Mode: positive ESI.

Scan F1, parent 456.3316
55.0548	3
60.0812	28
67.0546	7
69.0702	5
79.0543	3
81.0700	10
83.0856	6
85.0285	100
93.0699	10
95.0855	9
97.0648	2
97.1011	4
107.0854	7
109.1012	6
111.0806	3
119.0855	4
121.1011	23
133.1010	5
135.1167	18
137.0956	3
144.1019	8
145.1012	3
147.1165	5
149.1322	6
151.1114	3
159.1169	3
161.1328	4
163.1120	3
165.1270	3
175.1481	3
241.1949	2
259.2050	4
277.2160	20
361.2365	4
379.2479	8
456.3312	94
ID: Fragments are those of a acylcarnitine. Mass fits CAR 18:2;O2, C25H45NO6, as [M+H]+. Elutes at 317 s.
Peaks:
m/z 60.0812 C3H10N+
m/z 67.0546 C5H7+
m/z 69.0702 C5H9+
m/z 81.0700 C6H9+
m/z 83.0856 C6H11+
m/z 85.0285 C4H5O2+
m/z 93.0699 C7H9+
m/z 95.0855 C7H11+
m/z 97.1011 C7H13+
m/z 107.0854 C8H11+
m/z 109.1012 C8H13+
m/z 121.1011 C9H13+
m/z 133.1010 C10H13+
m/z 135.1167 C10H15+
m/z 144.1019 C7H14NO2+
m/z 147.1165 C11H15+
m/z 149.1322 C11H17+
m/z 277.2160 C18H29O2+ loss of C7H17NO4
m/z 379.2479 C22H35O5+ loss of C3H11NO
m/z 456.3312 precursor

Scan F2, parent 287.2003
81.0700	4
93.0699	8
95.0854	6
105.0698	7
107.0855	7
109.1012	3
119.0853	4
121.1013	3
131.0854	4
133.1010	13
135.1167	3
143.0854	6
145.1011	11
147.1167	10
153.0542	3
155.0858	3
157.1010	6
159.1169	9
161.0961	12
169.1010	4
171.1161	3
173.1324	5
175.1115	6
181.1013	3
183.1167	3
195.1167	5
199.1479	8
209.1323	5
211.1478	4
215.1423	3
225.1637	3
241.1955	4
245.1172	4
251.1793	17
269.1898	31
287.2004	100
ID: Composition C19H27O2+; not identified further. Elutes at 314 s.
Peaks:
m/z 81.0700 C6H9+
m/z 93.0699 C7H9+ loss of C12H18O2
m/z 95.0854 C7H11+ loss of C12H16O2
m/z 105.0698 C8H9+ loss of C11H18O2
m/z 107.0855 C8H11+ loss of C11H16O2
m/z 109.1012 C8H13+ loss of C11H14O2
m/z 119.0853 C9H11+ loss of C10H16O2
m/z 121.1013 C9H13+ loss of C10H14O2
m/z 131.0854 C10H11+ loss of C9H16O2
m/z 133.1010 C10H13+ loss of C9H14O2
m/z 135.1167 C10H15+ loss of C9H12O2
m/z 143.0854 C11H11+ loss of C8H16O2
m/z 145.1011 C11H13+ loss of C8H14O2
m/z 147.1167 C11H15+ loss of C8H12O2
m/z 155.0858 C12H11+ loss of C7H16O2
m/z 157.1010 C12H13+ loss of C7H14O2
m/z 159.1169 C12H15+ loss of C7H12O2
m/z 161.0961 C11H13O+ loss of C8H14O
m/z 169.1010 C13H13+ loss of C6H14O2
m/z 171.1161 C13H15+ loss of C6H12O2
m/z 173.1324 C13H17+ loss of C6H10O2
m/z 175.1115 C12H15O+ loss of C7H12O
m/z 183.1167 C14H15+ loss of C5H12O2
m/z 199.1479 C15H19+ loss of C4H8O2
m/z 209.1323 C16H17+ loss of C3H10O2
m/z 211.1478 C16H19+ loss of C3H8O2
m/z 215.1423 C15H19O+ loss of C4H8O
m/z 225.1637 C17H21+ loss of C2H6O2
m/z 241.1955 C18H25+ loss of CH2O2
m/z 251.1793 C19H23+ loss of 2 H2O
m/z 269.1898 C19H25O+ loss of H2O
m/z 287.2004 precursor

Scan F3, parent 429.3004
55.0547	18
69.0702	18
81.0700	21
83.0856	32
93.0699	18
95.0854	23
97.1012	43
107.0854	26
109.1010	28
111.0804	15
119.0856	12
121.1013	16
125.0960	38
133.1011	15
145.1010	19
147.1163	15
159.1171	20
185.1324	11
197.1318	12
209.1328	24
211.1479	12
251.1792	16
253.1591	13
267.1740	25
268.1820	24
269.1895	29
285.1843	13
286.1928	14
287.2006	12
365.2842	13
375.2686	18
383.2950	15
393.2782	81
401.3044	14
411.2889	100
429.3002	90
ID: Composition C27H41O4+; not identified further. Elutes at 317 s.
Peaks:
m/z 55.0547 C4H7+
m/z 69.0702 C5H9+
m/z 81.0700 C6H9+
m/z 83.0856 C6H11+
m/z 93.0699 C7H9+
m/z 95.0854 C7H11+
m/z 97.1012 C7H13+
m/z 107.0854 C8H11+
m/z 109.1010 C8H13+
m/z 111.0804 C7H11O+
m/z 119.0856 C9H11+
m/z 121.1013 C9H13+
m/z 125.0960 C8H13O+
m/z 133.1011 C10H13+
m/z 145.1010 C11H13+
m/z 147.1163 C11H15+
m/z 159.1171 C12H15+
m/z 185.1324 C14H17+
m/z 197.1318 C15H17+
m/z 209.1328 C16H17+
m/z 211.1479 C16H19+
m/z 251.1792 C19H23+ loss of C8H18O4
m/z 253.1591 C18H21O+ loss of C9H20O3
m/z 267.1740 C19H23O+ loss of C8H18O3
m/z 268.1820 C19H24O+•
m/z 269.1895 C19H25O+ loss of C8H16O3
m/z 285.1843 C19H25O2+ loss of C8H16O2
m/z 286.1928 C19H26O2+•
m/z 287.2006 C19H27O2+ loss of C8H14O2
m/z 365.2842 C26H37O+ loss of CH2O2 + H2O
m/z 375.2686 C27H35O+ loss of 3 H2O
m/z 383.2950 C26H39O2+ loss of CH2O2
m/z 393.2782 C27H37O2+ loss of 2 H2O
m/z 401.3044 C26H41O3+ loss of CO
m/z 411.2889 C27H39O3+ loss of H2O
m/z 429.3002 precursor

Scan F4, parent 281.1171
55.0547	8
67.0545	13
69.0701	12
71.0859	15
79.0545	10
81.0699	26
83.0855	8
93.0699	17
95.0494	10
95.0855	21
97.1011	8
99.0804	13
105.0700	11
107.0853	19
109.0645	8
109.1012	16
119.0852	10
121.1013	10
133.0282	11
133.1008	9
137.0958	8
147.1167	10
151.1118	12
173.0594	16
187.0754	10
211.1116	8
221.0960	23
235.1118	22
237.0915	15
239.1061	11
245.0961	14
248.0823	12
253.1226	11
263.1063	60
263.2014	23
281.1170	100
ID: Composition C18H17O3+; not identified further. Elutes at 314 s.
Peaks:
m/z 55.0547 C4H7+
m/z 67.0545 C5H7+
m/z 69.0701 C5H9+
m/z 79.0545 C6H7+
m/z 81.0699 C6H9+
m/z 83.0855 C6H11+ loss of C12H6O3
m/z 93.0699 C7H9+ loss of C11H8O3
m/z 95.0494 C6H7O+ loss of C12H10O2
m/z 95.0855 C7H11+ loss of C11H6O3
m/z 99.0804 C6H11O+ loss of C12H6O2
m/z 105.0700 C8H9+ loss of C10H8O3
m/z 107.0853 C8H11+ loss of C10H6O3
m/z 109.0645 C7H9O+ loss of C11H8O2
m/z 119.0852 C9H11+ loss of C9H6O3
m/z 133.0282 C8H5O2+ loss of C10H12O
m/z 133.1008 C10H13+ loss of C8H4O3
m/z 173.0594 C11H9O2+ loss of C7H8O
m/z 187.0754 C12H11O2+ loss of C6H6O
m/z 211.1116 C15H15O+ loss of C3H2O2
m/z 221.0960 C16H13O+ loss of C2H4O2
m/z 235.1118 C17H15O+ loss of CH2O2
m/z 237.0915 C16H13O2+ loss of C2H4O
m/z 239.1061 C16H15O2+ loss of C2H2O
m/z 245.0961 C18H13O+ loss of 2 H2O
m/z 248.0823 C17H12O2+•
m/z 253.1226 C17H17O2+ loss of CO
m/z 263.1063 C18H15O2+ loss of H2O
m/z 281.1170 precursor

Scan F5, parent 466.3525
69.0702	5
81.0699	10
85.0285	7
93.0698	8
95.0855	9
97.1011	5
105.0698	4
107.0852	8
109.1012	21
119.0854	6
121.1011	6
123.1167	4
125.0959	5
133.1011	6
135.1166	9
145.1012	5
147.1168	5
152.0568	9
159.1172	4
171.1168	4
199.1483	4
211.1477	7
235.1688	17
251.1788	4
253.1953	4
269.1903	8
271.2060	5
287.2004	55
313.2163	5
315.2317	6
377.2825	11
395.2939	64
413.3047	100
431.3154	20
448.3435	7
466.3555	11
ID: Level 3: related to the [M+NH4]+ ion of trihydroxycholestanoic acid, CC(CCCC(C)C1CCC2C3C(O)CC4CC(O)CCC4(C)C3CC(O)C12C)C(=O)O, with -H2 (-2.0157 Da). Formula C27H44O5, [M+NH4]+. The scaffold is a hypothesis. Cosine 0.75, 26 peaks. Elutes at 315 s.
Peaks:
m/z 81.0699 C6H9+
m/z 93.0698 C7H9+
m/z 95.0855 C7H11+
m/z 97.1011 C7H13+
m/z 105.0698 C8H9+
m/z 107.0852 C8H11+
m/z 109.1012 C8H13+
m/z 119.0854 C9H11+
m/z 121.1011 C9H13+
m/z 123.1167 C9H15+
m/z 133.1011 C10H13+
m/z 135.1166 C10H15+
m/z 145.1012 C11H13+
m/z 147.1168 C11H15+
m/z 159.1172 C12H15+
m/z 171.1168 C13H15+
m/z 199.1483 C15H19+
m/z 211.1477 C16H19+
m/z 235.1688 C15H23O2+
m/z 251.1788 C19H23+
m/z 253.1953 C19H25+
m/z 377.2825 C27H37O+ loss of H11NO4
m/z 395.2939 C27H39O2+ loss of H9NO3
m/z 413.3047 C27H41O3+ loss of 2 H2O + NH3
m/z 431.3154 C27H43O4+ loss of H2O + NH3
m/z 466.3555 precursor

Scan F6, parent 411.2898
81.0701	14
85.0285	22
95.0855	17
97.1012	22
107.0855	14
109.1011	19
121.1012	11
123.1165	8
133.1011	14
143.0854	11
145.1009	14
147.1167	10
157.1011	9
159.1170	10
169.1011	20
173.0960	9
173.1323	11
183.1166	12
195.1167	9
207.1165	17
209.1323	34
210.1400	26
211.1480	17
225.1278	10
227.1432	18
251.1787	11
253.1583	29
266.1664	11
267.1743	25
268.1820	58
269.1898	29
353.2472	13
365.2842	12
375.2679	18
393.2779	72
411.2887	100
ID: Composition C27H39O3+; not identified further. Class: Steroids and steroid derivatives. Elutes at 316 s.
Peaks:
m/z 81.0701 C6H9+
m/z 85.0285 C4H5O2+
m/z 95.0855 C7H11+
m/z 97.1012 C7H13+
m/z 107.0855 C8H11+
m/z 109.1011 C8H13+
m/z 121.1012 C9H13+
m/z 123.1165 C9H15+
m/z 133.1011 C10H13+
m/z 143.0854 C11H11+
m/z 145.1009 C11H13+
m/z 147.1167 C11H15+
m/z 157.1011 C12H13+
m/z 159.1170 C12H15+
m/z 169.1011 C13H13+
m/z 173.0960 C12H13O+
m/z 173.1323 C13H17+
m/z 183.1166 C14H15+
m/z 195.1167 C15H15+
m/z 207.1165 C16H15+
m/z 209.1323 C16H17+
m/z 210.1400 C16H18+•
m/z 211.1480 C16H19+
m/z 225.1278 C16H17O+ loss of C11H22O2
m/z 227.1432 C16H19O+ loss of C11H20O2
m/z 251.1787 C19H23+ loss of C8H16O3
m/z 253.1583 C18H21O+ loss of C9H18O2
m/z 266.1664 C19H22O+•
m/z 267.1743 C19H23O+ loss of C8H16O2
m/z 268.1820 C19H24O+•
m/z 269.1898 C19H25O+ loss of C8H14O2
m/z 353.2472 C24H33O2+ loss of C3H6O
m/z 365.2842 C26H37O+ loss of CH2O2
m/z 375.2679 C27H35O+ loss of 2 H2O
m/z 393.2779 C27H37O2+ loss of H2O
m/z 411.2887 precursor

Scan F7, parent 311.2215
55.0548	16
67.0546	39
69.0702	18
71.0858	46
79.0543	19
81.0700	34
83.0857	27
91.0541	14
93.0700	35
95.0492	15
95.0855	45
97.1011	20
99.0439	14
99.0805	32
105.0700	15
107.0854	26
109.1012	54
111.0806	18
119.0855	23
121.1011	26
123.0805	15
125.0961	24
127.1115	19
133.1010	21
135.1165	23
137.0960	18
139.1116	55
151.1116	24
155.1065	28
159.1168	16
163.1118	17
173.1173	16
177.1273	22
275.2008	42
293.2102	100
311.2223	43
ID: Composition C18H31O4+; not identified further. Elutes at 315 s.
Peaks:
m/z 55.0548 C4H7+
m/z 67.0546 C5H7+
m/z 69.0702 C5H9+
m/z 71.0858 C5H11+
m/z 79.0543 C6H7+
m/z 81.0700 C6H9+
m/z 83.0857 C6H11+
m/z 91.0541 C7H7+
m/z 93.0700 C7H9+
m/z 95.0492 C6H7O+
m/z 95.0855 C7H11+
m/z 97.1011 C7H13+
m/z 99.0439 C5H7O2+
m/z 99.0805 C6H11O+
m/z 105.0700 C8H9+
m/z 107.0854 C8H11+
m/z 109.1012 C8H13+
m/z 111.0806 C7H11O+
m/z 119.0855 C9H11+ loss of C9H20O4
m/z 121.1011 C9H13+ loss of C9H18O4
m/z 123.0805 C8H11O+ loss of C10H20O3
m/z 125.0961 C8H13O+ loss of C10H18O3
m/z 127.1115 C8H15O+ loss of C10H16O3
m/z 133.1010 C10H13+ loss of C8H18O4
m/z 135.1165 C10H15+ loss of C8H16O4
m/z 137.0960 C9H13O+ loss of C9H18O3
m/z 139.1116 C9H15O+ loss of C9H16O3
m/z 151.1116 C10H15O+ loss of C8H16O3
m/z 155.1065 C9H15O2+ loss of C9H16O2
m/z 159.1168 C12H15+ loss of C6H16O4
m/z 163.1118 C11H15O+ loss of C7H16O3
m/z 173.1173 C9H17O3+ loss of C9H14O
m/z 177.1273 C12H17O+ loss of C6H14O3
m/z 275.2008 C18H27O2+ loss of 2 H2O
m/z 293.2102 C18H29O3+ loss of H2O
m/z 311.2223 precursor

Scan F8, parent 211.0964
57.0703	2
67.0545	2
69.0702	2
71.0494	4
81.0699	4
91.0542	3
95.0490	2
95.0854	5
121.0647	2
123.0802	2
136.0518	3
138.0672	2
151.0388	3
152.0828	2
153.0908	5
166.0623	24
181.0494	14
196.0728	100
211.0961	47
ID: Composition C11H15O4+; not identified further. Elutes at 318 s.
Peaks:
m/z 71.0494 C4H7O+ loss of C7H8O3
m/z 95.0854 C7H11+ loss of C4H4O4
m/z 153.0908 C9H13O2+ loss of C2H2O2
m/z 166.0623 C9H10O3+•
m/z 181.0494 C9H9O4+ loss of C2H6
m/z 196.0728 C10H12O4+•
m/z 211.0961 precursor

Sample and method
Source given for the study: environmental samples
MS platform: Q Exactive
Sample: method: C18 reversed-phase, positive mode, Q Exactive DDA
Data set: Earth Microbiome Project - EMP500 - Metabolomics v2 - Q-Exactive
